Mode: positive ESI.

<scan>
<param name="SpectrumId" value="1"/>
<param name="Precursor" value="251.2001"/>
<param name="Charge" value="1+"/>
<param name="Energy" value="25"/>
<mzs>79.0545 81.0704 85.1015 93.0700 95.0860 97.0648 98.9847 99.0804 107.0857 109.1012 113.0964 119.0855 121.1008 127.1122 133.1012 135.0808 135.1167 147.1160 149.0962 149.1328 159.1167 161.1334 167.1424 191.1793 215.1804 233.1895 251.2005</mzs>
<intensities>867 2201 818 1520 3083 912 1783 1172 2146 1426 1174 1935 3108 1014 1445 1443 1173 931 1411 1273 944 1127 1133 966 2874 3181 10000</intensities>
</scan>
Assigned ions: 233.1895 C16H25O+, 121.1008 C9H13+. Ion formula C16H27O2+; adduct and structure open. Retention time: 22.3 min.

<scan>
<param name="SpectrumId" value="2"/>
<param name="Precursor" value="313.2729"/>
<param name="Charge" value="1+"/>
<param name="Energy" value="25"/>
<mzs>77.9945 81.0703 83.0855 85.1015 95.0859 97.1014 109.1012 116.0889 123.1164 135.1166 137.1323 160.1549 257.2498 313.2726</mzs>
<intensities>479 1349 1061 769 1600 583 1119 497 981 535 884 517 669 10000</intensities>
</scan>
Fragments: 95.0859 C7H11+, 81.0703 C6H9+. Ion formula C19H37O3+; adduct and structure open. Retention time: 22.3 min.

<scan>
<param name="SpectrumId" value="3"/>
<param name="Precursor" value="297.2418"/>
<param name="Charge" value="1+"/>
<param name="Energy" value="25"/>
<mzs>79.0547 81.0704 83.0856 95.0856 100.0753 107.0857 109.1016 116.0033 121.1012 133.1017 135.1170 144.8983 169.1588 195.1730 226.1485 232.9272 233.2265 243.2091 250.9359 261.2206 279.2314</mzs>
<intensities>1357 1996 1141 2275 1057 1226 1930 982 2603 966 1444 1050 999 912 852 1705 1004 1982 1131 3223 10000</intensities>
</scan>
Main product ions: 279.2314 C18H31O2+, 261.2206 C18H29O+, 121.1012 C9H13+. Ion formula C18H33O3+; adduct and structure open. Retention time: 22.3 min.

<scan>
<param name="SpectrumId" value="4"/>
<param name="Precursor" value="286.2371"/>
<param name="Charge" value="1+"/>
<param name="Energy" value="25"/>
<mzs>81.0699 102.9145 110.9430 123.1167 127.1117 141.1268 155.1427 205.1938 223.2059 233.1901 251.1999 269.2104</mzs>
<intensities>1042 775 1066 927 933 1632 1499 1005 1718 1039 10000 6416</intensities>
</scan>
Assigned ions: 269.2104 C16H29O3+, 251.1999 C16H27O2+, 223.2059 C15H27O+, 141.1268 C9H17O+. Ion C16H32NO3+, likely [M+NH4]+ of C16H28O3; structure open. Retention time: 22.3 min.

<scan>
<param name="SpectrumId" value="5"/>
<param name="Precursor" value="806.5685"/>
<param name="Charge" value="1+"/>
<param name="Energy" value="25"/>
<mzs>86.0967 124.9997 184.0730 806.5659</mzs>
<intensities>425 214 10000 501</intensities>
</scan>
Main product ions: 184.0730 C5H15NO4P+, 86.0967 C5H12N+. [M+H]+ of PC 38:6, C46H80NO8P. Retention time: 22.3 min.

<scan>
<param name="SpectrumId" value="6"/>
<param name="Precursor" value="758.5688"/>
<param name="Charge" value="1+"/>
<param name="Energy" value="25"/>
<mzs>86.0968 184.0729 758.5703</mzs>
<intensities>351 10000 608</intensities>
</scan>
[M+H]+ of PC 34:2, C42H80NO8P. Retention time: 22.3 min.

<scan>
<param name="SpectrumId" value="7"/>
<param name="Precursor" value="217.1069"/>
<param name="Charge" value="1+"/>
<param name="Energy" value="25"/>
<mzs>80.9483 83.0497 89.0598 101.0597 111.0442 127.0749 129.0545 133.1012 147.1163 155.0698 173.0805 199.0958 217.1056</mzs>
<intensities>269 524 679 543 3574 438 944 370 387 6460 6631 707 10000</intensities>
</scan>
No confident match or formula. Retention time: 22.3 min.

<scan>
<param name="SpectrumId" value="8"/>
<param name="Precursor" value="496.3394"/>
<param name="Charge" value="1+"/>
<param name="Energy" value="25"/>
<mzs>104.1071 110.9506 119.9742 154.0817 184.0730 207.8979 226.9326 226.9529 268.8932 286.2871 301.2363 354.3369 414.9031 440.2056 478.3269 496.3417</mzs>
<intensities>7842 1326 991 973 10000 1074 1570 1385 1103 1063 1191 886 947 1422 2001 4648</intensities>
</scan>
Fragments: 354.3369 C22H44NO2+, 184.0730 C5H15NO4P+, 104.1071 C5H14NO+. LPC 16:0, C24H50NO7P, [M+H]+; lysophosphatidylcholine by its class-specific fragments. Branching and the place of the chain on the backbone are not determined. Retention time: 22.4 min.

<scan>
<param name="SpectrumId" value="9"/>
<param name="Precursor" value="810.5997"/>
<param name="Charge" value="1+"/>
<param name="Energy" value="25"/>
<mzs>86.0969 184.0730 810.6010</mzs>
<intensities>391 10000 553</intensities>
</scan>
Ion C46H85NO8P+, likely [M+H]+ of C46H84NO8P; structure open. Likely class: Glycerophospholipids. Retention time: 22.4 min.

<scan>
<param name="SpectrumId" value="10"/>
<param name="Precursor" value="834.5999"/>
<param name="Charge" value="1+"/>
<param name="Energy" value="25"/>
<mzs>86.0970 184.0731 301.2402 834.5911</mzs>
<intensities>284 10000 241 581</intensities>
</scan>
Fragments are those of a phosphatidylcholine. Mass fits PC 40:6, C48H84NO8P, as [M+H]+. Sum composition; the individual chains are not resolved. Retention time: 22.4 min.

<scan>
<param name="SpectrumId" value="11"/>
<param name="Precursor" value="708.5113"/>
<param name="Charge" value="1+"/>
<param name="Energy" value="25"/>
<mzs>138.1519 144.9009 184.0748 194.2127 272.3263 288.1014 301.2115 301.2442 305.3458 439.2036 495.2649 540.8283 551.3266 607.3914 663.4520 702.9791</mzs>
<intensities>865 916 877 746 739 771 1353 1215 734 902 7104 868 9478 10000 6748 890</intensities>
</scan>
Not annotated. Retention time: 22.4 min.

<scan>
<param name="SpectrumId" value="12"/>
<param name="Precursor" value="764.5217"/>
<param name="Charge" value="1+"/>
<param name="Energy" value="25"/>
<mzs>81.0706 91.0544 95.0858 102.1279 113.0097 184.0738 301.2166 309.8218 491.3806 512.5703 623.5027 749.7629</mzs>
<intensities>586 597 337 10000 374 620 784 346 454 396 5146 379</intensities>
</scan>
Peaks explained: 301.2166 C20H29O2+, 102.1279 C6H16N+. Ion formula C43H75NO8P+; adduct and structure open. Likely class: Glycerophospholipids. Retention time: 22.4 min.

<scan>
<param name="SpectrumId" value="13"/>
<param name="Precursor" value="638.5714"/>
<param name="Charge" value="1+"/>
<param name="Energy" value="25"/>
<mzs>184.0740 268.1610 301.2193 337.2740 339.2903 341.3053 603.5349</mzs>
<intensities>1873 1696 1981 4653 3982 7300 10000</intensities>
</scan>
Assigned ions: 603.5349 C39H71O4+, 341.3053 C21H41O3+, 339.2903 C21H39O3+, 337.2740 C21H37O3+. diacylglycerol; DG 36:2; C39H72O5; [M+NH4]+. Retention time: 22.4 min.

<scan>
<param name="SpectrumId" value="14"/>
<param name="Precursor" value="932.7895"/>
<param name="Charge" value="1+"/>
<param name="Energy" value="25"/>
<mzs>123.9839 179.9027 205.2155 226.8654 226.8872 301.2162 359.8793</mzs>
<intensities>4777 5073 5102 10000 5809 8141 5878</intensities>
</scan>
No annotation. Retention time: 22.4 min.

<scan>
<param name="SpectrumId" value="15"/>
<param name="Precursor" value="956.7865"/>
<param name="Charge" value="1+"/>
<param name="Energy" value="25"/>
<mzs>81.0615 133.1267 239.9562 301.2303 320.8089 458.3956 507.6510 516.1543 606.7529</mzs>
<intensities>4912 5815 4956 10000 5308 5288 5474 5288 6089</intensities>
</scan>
Unassigned. Retention time: 22.4 min.

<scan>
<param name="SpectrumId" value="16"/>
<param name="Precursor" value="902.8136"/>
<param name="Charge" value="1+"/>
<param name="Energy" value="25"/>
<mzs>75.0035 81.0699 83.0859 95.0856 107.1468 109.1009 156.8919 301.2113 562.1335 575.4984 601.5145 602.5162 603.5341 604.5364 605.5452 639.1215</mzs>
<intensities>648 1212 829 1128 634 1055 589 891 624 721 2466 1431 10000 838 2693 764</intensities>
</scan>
Peaks explained: 603.5341 C39H71O4+, 602.5162 C38H68NO4+, 95.0856 C7H11+, 81.0699 C6H9+. [M+NH4]+ of TG 54:3, C57H104O6 (rule-based lipid annotation). Retention time: 22.4 min.

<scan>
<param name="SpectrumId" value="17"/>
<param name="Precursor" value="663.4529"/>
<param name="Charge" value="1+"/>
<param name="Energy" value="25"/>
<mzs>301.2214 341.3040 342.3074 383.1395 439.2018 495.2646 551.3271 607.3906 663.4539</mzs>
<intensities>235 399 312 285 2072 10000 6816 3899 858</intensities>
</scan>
Fragment formulas: 607.3906 C38H56O4P+, 551.3271 C34H48O4P+, 495.2646 C30H40O4P+. Putatively Tris(2,4-di-tert-butylphenyl)phosphate (C42H63O4P, [M+H]+): C(C)(C)(C)c1cc(C(C)(C)C)ccc1OP(=O)(Oc1ccc(C(C)(C)C)cc1C(C)(C)C)Oc1ccc(C(C)(C)C)cc1C(C)(C)C. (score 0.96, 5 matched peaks) Co-elutes with scan 11, which gives this ion as a fragment: possibly formed in the source. Retention time: 22.4 min.

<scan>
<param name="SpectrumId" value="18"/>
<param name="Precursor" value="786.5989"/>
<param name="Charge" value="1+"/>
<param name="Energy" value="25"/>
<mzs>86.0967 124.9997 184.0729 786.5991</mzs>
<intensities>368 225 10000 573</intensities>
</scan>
Ion formula C44H85NO8P+; adduct and structure open. Likely class: Glycerophospholipids. Retention time: 22.4 min.

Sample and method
Species: Mus musculus
Instrument: Thermo Q Exactive Plus Orbitrap
This injection: treatment: 24 h fasting then N-acetylcysteine; material: liver; genotype: wild type; time: 3 h NAC; method: positive mode, reversed phase C18; chromatography: Reversed phase; ACQUITY UPLC CSH C18 (100 x 2.1mm,1.7um)
Project: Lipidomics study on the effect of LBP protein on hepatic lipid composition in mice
